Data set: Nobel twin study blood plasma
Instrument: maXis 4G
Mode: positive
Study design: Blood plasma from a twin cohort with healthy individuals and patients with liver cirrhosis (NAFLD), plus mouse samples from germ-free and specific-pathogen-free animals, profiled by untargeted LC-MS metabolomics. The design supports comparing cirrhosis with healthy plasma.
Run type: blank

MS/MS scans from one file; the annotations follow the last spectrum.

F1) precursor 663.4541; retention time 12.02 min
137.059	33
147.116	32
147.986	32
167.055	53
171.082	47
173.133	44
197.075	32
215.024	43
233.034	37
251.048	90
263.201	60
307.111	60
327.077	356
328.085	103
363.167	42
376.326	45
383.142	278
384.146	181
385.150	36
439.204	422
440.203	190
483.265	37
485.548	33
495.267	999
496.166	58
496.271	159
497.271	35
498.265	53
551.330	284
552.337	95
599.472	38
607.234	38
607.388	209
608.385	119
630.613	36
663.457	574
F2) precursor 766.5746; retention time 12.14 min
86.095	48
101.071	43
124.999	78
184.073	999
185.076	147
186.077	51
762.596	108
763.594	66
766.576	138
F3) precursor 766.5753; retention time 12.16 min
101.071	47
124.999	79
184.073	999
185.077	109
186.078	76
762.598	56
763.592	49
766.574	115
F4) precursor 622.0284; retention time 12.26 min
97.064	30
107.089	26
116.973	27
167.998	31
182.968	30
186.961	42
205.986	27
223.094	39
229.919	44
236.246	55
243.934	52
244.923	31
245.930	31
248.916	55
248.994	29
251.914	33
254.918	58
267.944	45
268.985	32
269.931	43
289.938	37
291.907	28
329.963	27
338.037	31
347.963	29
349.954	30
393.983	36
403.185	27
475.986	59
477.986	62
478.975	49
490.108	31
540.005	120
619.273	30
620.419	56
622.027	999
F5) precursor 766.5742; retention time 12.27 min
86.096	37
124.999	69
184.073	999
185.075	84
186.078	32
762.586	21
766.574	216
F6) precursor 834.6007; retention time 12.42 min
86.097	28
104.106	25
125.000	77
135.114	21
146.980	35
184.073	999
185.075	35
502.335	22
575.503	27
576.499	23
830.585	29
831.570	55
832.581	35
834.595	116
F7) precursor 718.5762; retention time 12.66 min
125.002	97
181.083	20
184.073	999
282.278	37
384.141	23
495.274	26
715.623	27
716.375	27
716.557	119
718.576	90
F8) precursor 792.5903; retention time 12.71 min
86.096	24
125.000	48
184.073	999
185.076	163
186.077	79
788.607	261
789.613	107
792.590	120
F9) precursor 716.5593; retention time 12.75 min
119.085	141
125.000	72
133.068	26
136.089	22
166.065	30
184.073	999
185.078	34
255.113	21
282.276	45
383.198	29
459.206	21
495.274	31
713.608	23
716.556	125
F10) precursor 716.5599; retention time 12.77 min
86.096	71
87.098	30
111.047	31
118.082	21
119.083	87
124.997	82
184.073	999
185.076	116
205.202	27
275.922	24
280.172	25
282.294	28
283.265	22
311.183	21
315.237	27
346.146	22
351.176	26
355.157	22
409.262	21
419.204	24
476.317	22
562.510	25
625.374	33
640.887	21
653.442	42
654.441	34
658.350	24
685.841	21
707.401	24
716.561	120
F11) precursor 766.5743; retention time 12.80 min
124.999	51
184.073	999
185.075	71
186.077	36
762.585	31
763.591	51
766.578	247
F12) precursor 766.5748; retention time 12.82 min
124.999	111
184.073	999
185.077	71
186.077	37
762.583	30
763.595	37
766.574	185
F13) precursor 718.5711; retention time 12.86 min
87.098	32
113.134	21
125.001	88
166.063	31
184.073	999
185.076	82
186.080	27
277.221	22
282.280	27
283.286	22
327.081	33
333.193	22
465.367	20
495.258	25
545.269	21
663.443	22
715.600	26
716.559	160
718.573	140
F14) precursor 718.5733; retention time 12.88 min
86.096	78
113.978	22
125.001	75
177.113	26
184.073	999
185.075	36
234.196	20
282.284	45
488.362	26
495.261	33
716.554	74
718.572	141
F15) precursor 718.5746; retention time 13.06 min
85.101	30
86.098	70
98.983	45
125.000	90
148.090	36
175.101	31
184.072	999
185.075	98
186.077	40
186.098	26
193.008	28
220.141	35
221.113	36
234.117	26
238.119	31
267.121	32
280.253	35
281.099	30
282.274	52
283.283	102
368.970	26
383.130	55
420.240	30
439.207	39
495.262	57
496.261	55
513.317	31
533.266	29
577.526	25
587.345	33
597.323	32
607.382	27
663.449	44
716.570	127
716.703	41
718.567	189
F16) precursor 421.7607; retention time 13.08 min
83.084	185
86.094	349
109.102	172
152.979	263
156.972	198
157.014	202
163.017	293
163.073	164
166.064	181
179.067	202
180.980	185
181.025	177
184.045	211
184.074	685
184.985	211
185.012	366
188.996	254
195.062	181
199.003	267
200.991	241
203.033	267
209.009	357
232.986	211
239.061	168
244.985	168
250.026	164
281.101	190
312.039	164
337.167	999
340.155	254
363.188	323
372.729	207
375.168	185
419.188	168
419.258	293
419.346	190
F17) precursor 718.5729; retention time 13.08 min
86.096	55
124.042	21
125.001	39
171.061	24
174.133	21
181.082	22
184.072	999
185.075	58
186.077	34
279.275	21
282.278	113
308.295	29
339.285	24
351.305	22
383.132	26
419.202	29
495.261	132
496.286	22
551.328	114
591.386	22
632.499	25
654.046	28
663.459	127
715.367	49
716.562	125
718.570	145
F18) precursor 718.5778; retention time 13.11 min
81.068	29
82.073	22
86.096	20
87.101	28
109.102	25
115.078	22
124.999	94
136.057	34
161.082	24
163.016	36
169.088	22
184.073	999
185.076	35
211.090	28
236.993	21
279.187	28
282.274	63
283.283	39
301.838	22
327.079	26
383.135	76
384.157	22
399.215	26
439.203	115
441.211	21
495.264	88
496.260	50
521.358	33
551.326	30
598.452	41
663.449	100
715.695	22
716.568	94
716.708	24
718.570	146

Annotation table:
F1 (663.4541): Tentative: Tris(2,4-di-tert-butylphenyl)phosphate (C42H63O4P, [M+H]+), CC(C)(C)c1ccc(OP(=O)(Oc2ccc(C(C)(C)C)cc2C(C)(C)C)Oc2ccc(C(C)(C)C)cc2C(C)(C)C)c(C(C)(C)C)c1, or a close isomer. Class: Organic acids and derivatives > Organic phosphoric acids and derivatives.
Fragment ions: 327.077 = C18H16O4P+; 328.085 = C18H17O4P+•; 384.146 = C22H25O4P+•; 439.204 = C26H32O4P+; 495.267 = C30H40O4P+; 607.388 = C38H56O4P+; 663.457 = precursor
F2 (766.5746): Level 3: PC O-36:5 | C44H80NO7P | [M+H]+. Only the total of carbons and double bonds is known.
Fragment ions: 86.095 = C5H12N+; 124.999 = C2H6O4P+; 766.576 = precursor
F3 (766.5753): Lipid: PC O-36:5 (C44H80NO7P, [M+H]+).
Fragment ions: 124.999 = C2H6O4P+; 766.574 = precursor
F4 (622.0284): Unknown.
F5 (766.5742): ether phosphatidylcholine; PC O-36:5; C44H80NO7P; [M+H]+. Only the total of carbons and double bonds is known.
Fragment ions: 124.999 = C2H6O4P+; 766.574 = precursor
F6 (834.6007): [M+H]+ of PC 40:6, C48H84NO8P.
Fragment ions: 125.000 = C2H6O4P+; 834.595 = precursor
F7 (718.5762): Lipid: PC O-32:1 (C40H80NO7P, [M+H]+). Only the total of carbons and double bonds is known.
F8 (792.5903): [M+H]+ of PC O-38:6, C46H82NO7P (rule-based lipid annotation). Sum composition; the individual chains are not resolved.
Fragment ions: 125.000 = C2H6O4P+; 792.590 = precursor
F9 (716.5593): Level 3: PC O-32:2 | C40H78NO7P | [M+H]+.
Fragment ions: 119.085 = C9H11+; 125.000 = C2H6O4P+; 716.556 = precursor
F10 (716.5599): [M+H]+ of PC O-32:2, C40H78NO7P (rule-based lipid annotation). Sum composition; the individual chains are not resolved.
Fragment ions: 86.096 = C5H12N+; 716.561 = precursor
F11 (766.5743): ether phosphatidylcholine; PC O-36:5; C44H80NO7P; [M+H]+. Sum composition; the individual chains are not resolved.
Fragment ions: 124.999 = C2H6O4P+; 766.578 = precursor
F12 (766.5748): ether phosphatidylcholine; PC O-36:5; C44H80NO7P; [M+H]+.
Fragment ions: 124.999 = C2H6O4P+; 766.574 = precursor
F13 (718.5711): Lipid: PC O-32:1 (C40H80NO7P, [M+H]+). Only the total of carbons and double bonds is known.
F14 (718.5733): ether phosphatidylcholine; PC O-32:1; C40H80NO7P; [M+H]+. Sum composition; the individual chains are not resolved.
Fragment ions: 86.096 = C5H12N+; 718.572 = precursor
F15 (718.5746): [M+H]+ of PC O-32:1, C40H80NO7P (rule-based lipid annotation).
Fragment ions: 98.983 = H4O4P+; 125.000 = C2H6O4P+; 718.567 = precursor
F16 (421.7607): Unknown.
F17 (718.5729): Lipid: PC O-32:1 (C40H80NO7P, [M+H]+).
Fragment ions: 86.096 = C5H12N+; 282.278 = C18H36NO+; 718.570 = precursor
F18 (718.5778): Level 3: PC O-32:1 | C40H80NO7P | [M+H]+. Sum composition; the individual chains are not resolved.
Fragment ions: 124.999 = C2H6O4P+; 718.570 = precursor
